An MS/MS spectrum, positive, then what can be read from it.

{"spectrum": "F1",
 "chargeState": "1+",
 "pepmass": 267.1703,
 "data": [[105.0700,65,"C8H9+ loss of C6H14N2O3"],[122.0964,4],[204.1022,100,"C12H14NO2+ loss of C2H9NO"],[222.1127,45,"C12H16NO3+ loss of C2H7N"]]}
Result: Ion formula probably C14H23N2O3+. Observed at 2.6 min.
Structure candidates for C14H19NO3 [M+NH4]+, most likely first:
- ethyl 4-oxo-4-(2-phenylethylamino)butanoate, CCOC(=O)CCC(=O)NCCc1ccccc1: 8%
- 6-oxo-6-(2-phenylethylamino)hexanoic acid, O=C(O)CCCCC(=O)NCCc1ccccc1 (in silico): 3%
- other: 89%

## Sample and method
Organism or sample type: Bacillus subtilis
Instrument: Q Exactive
Sample metadata: time: 96 h; genotype: wild type; medium: LB agar
Study: Pseud Bac timecourse 2
